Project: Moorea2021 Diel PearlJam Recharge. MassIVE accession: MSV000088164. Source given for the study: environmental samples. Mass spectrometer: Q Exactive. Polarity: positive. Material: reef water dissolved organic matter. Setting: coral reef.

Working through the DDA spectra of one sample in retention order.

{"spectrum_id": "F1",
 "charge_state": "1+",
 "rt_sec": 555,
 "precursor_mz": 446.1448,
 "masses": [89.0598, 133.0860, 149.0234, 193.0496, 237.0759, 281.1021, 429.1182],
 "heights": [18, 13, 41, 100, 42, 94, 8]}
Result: Likely formula C22H20O9 ([M+NH4]+, ion C22H24NO9+). Likely class: Carboxylic acids and derivatives. Confidence 0.99.
Peak formulas, by exact mass: 89.0598 C4H9O2+ | 133.0860 C6H13O3+ | 149.0234 C8H5O3+ | 193.0496 C10H9O4+ | 237.0759 C12H13O5+ | 281.1021 C14H17O6+ | 429.1182 C22H21O9+
Ranked candidates for C22H20O9 [M+NH4]+: O=C1OCCOCCOC(=O)c2ccccc2C(=O)OCCOC(=O)c2ccccc21 (46%) | O=C1OCCOCCOC(=O)c2ccc(cc2)C(=O)OCCOC(=O)c2ccc1cc2 (20%) | not listed (34%)

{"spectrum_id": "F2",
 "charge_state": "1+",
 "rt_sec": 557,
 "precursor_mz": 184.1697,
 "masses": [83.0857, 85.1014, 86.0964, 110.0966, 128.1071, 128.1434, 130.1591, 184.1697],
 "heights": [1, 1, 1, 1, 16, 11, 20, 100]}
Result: Likely formula C11H21NO ([M+H]+, ion C11H22NO+). Confidence 0.98.
Peak formulas, by exact mass: 110.0966 C7H12N+ | 128.1071 C7H14NO+ | 128.1434 C8H18N+ | 130.1591 C8H20N+ | 184.1697 precursor
Ranked candidates for C11H21NO [M+H]+: N,N-dibutylprop-2-enamide, C=CC(=O)N(CCCC)CCCC (14%) | not listed (86%)

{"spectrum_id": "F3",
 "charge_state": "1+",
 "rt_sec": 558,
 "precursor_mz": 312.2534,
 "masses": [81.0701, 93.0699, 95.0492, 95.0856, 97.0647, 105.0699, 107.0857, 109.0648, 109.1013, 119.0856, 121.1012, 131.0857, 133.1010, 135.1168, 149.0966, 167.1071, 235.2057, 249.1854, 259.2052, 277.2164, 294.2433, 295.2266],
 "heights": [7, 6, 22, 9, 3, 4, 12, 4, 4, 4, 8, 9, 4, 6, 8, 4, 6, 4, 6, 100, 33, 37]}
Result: The ion is C18H34NO3+. Confidence 1.00.
Peak formulas, by exact mass: 81.0701 C6H9+ | 93.0699 C7H9+ | 95.0492 C6H7O+ | 95.0856 C7H11+ | 107.0857 C8H11+ | 109.1013 C8H13+ | 121.1012 C9H13+ | 131.0857 C10H11+ | 133.1010 C10H13+ | 135.1168 C10H15+ | 149.0966 C10H13O+ | 167.1071 C10H15O2+ | 235.2057 C16H27O+ | 259.2052 C18H27O+ | 277.2164 C18H29O2+ | 294.2433 C18H32NO2+ | 295.2266 C18H31O3+

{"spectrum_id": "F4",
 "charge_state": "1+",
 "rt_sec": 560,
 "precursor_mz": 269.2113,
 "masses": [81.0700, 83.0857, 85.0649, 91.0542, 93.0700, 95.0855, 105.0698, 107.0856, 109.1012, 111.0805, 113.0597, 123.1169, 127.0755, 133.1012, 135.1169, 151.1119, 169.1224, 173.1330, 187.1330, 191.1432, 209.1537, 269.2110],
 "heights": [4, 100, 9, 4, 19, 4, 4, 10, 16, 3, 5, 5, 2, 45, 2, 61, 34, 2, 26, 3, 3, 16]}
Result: The ion is C16H29O3+. Confidence 0.99.
Peak formulas, by exact mass: 83.0857 C6H11+ | 85.0649 C5H9O+ | 91.0542 C7H7+ | 93.0700 C7H9+ | 107.0856 C8H11+ | 109.1012 C8H13+ | 113.0597 C6H9O2+ | 123.1169 C9H15+ | 133.1012 C10H13+ | 151.1119 C10H15O+ | 169.1224 C10H17O2+ | 187.1330 C10H19O3+ | 269.2110 precursor

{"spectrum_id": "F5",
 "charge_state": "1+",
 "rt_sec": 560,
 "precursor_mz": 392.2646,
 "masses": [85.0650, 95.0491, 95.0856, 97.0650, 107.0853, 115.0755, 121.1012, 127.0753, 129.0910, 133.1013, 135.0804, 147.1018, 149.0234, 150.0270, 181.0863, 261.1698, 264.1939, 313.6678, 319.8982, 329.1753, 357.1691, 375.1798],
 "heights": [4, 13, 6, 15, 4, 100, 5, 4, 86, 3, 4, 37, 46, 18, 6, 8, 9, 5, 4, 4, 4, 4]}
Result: Likely formula C19H34O7 ([M+NH4]+, ion C19H38NO7+). Confidence 0.91.
Peak formulas, by exact mass: 85.0650 C5H9O+ | 95.0491 C6H7O+ | 95.0856 C7H11+ | 97.0650 C6H9O+ | 115.0755 C6H11O2+ | 121.1012 C9H13+ | 127.0753 C7H11O2+ | 129.0910 C7H13O2+ | 147.1018 C7H15O3+ | 149.0234 C8H5O3+ | 181.0863 C10H13O3+ | 261.1698 C13H25O5+

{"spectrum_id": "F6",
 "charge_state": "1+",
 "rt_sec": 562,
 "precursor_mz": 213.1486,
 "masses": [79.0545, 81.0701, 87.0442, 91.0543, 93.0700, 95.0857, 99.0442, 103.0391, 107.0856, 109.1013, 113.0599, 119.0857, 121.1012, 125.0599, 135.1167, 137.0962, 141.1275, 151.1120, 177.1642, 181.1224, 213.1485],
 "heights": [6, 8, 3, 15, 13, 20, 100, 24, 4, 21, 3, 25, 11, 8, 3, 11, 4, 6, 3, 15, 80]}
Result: The ion is C12H21O3+. Confidence 1.00.
Peak formulas, by exact mass: 79.0545 C6H7+ | 81.0701 C6H9+ | 91.0543 C7H7+ | 93.0700 C7H9+ | 95.0857 C7H11+ | 99.0442 C5H7O2+ | 103.0391 C4H7O3+ | 107.0856 C8H11+ | 109.1013 C8H13+ | 119.0857 C9H11+ | 121.1012 C9H13+ | 125.0599 C7H9O2+ | 137.0962 C9H13O+ | 151.1120 C10H15O+ | 181.1224 C11H17O2+ | 213.1485 precursor

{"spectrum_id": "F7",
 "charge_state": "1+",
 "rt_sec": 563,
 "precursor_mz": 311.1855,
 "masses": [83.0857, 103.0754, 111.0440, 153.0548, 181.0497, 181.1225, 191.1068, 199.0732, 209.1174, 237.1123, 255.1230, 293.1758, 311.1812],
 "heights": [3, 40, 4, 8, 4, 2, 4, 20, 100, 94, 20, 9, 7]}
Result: Tentative composition C17H27O5+. Confidence 0.83.
Peak formulas, by exact mass: 103.0754 C5H11O2+ | 153.0548 C8H9O3+ | 191.1068 C12H15O2+ | 209.1174 C12H17O3+ | 237.1123 C13H17O4+ | 255.1230 C13H19O5+ | 293.1758 C17H25O4+

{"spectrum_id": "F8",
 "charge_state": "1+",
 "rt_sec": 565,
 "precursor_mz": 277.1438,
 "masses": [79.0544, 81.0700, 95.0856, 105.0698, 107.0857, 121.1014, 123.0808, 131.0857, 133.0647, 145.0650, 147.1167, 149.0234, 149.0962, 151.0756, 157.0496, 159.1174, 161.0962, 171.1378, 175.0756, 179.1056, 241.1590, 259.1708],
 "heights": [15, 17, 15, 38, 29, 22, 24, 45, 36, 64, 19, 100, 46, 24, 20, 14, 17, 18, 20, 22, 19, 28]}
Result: The ion is C16H21O4+. Confidence 0.99.
Peak formulas, by exact mass: 79.0544 C6H7+ | 81.0700 C6H9+ | 95.0856 C7H11+ | 105.0698 C8H9+ | 107.0857 C8H11+ | 121.1014 C9H13+ | 123.0808 C8H11O+ | 131.0857 C10H11+ | 133.0647 C9H9O+ | 145.0650 C10H9O+ | 147.1167 C11H15+ | 149.0234 C8H5O3+ | 149.0962 C10H13O+ | 151.0756 C9H11O2+ | 157.0496 C7H9O4+ | 159.1174 C12H15+ | 161.0962 C11H13O+ | 175.0756 C11H11O2+
